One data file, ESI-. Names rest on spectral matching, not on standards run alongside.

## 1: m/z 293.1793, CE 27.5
[293.1796] 100 C14H29O4S- precursor
[96.9610] 13 HO4S-
[91.9732] 1
[79.9579] 1
Which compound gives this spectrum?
Likely formula C14H30O4S ([M-H]-, ion C14H29O4S-). Class: Organic sulfuric acids and derivatives. tR 149 s.
Chance of each structure for C14H30O4S [M-H]-: sodium-tetradecyl-sulfate, CCCCC(CC)CCC(CC(C)C)OS(=O)(=O)O: 21%; Myristyl sulfate, CCCCCCCCCCCCCCOS(=O)(=O)O: 6%; something else: 73%

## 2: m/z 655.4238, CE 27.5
[655.4243] 62 C39H59O8- precursor
[437.2558] 100 C24H37O7-
[435.4774] 11
[395.2443] 20 C22H35O6-
[347.2238] 71 C21H31O4-
[277.1814] 99 C17H25O3-
[259.1719] 13 C17H23O2-
[205.1606] 13 C14H21O-
[91.9770] 33
[59.0136] 65 C2H3O2-
Which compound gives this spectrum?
Likely formula C39H60O8 ([M-H]-, ion C39H59O8-). Class: Benzene and substituted derivatives. tR 283 s.
Chance of each structure for C39H60O8 [M-H]-: CC(C)(C)c1cc(CCC(=O)OCC(CO)(CO)COC(=O)CCc2cc(C(C)(C)C)c(O)c(C(C)(C)C)c2)cc(C(C)(C)C)c1O: 55%; something else: 45%

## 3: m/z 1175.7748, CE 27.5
[1175.7719] 56 C73H107O12- precursor
[969.6137] 12 C59H85O11-
[957.6121] 85 C58H85O11-
[739.4443] 95
[697.4302] 17
[521.2761] 100
[479.2646] 19
[303.1093] 13
[205.1606] 78 C14H21O-
[83.0144] 25 C4H3O2-
Annotation?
Level 3: C73H108O12 | [M-H]- | Antioxidant 1010 or isomer | CC(C)(C)c1cc(CCC(=O)OCC(COC(=O)CCc2cc(C(C)(C)C)c(O)c(C(C)(C)C)c2)(COC(=O)CCc2cc(C(C)(C)C)c(O)c(C(C)(C)C)c2)COC(=O)CCc2cc(C(C)(C)C)c(O)c(C(C)(C)C)c2)cc(C(C)(C)C)c1O. Compound class: Carboxylic acids and derivatives. tR 501 s.

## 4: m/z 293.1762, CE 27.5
[293.1791] 76 C17H25O4- precursor
[236.1059] 100
[221.1554] 90 C14H21O2- (loss of C3H4O2)
[220.1476] 21
[193.1607] 33 C13H21O-
[91.9757] 14
[71.0142] 12 C3H3O2-
What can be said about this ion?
Likely formula C17H26O4 ([M-H]-, ion C17H25O4-). tR 546 s.
Chance of each structure for C17H26O4 [M-H]-: CC(C)(C)C1=CC(O)(CCC(=O)O)C=C(C(C)(C)C)C1=O: 18%; CCOC(=O)C1=CC(O)(C(C)(C)C)C(=O)C(C(C)(C)C)=C1: 4%; (3,5-ditert-butyl-4-hydroxyphenyl) 3-hydroxypropanoate, CC(C)(C)c1cc(OC(=O)CCO)cc(C(C)(C)C)c1O: 4%; something else: 74%

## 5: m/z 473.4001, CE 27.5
[473.4004] 100 C31H53O3- precursor
[311.2951] 2 C20H39O2-
[269.2842] 1 C18H37O-
[267.2703] 1 C18H35O-
[91.9732] 1
Which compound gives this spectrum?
Likely formula C31H54O3 ([M-H]-, ion C31H53O3-). Class: Fatty Acyls. tR 617 s.
Chance of each structure for C31H54O3 [M-H]-: octadecyl 3-(3-tert-butyl-4-hydroxyphenyl)propanoate, CCCCCCCCCCCCCCCCCCOC(=O)CCc1ccc(O)c(C(C)(C)C)c1: 23%; octadecyl 3-(3-butan-2-yl-4-hydroxyphenyl)propanoate, CCCCCCCCCCCCCCCCCCOC(=O)CCc1ccc(O)c(C(C)CC)c1: 9%; octadecyl 3-(2-tert-butyl-4-hydroxyphenyl)propanoate, CCCCCCCCCCCCCCCCCCOC(=O)CCc1ccc(O)cc1C(C)(C)C: 5%; octadecyl 3-(3-butyl-4-hydroxyphenyl)propanoate, CCCCCCCCCCCCCCCCCCOC(=O)CCc1ccc(O)c(CCCC)c1: 3%; something else: 60%

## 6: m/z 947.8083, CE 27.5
[720.5477] 3
[533.8644] 3
[473.4008] 100 C31H53O3-
[182.8168] 3
[122.1501] 4
[91.9760] 9
Best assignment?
Ion formula C62H107O6-; adduct and structure open. Another ion of the same compound would help confirm this. tR 618 s.

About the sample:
Instrument: Thermo Q Exactive Orbitrap
Sample: run type: blank
Dataset: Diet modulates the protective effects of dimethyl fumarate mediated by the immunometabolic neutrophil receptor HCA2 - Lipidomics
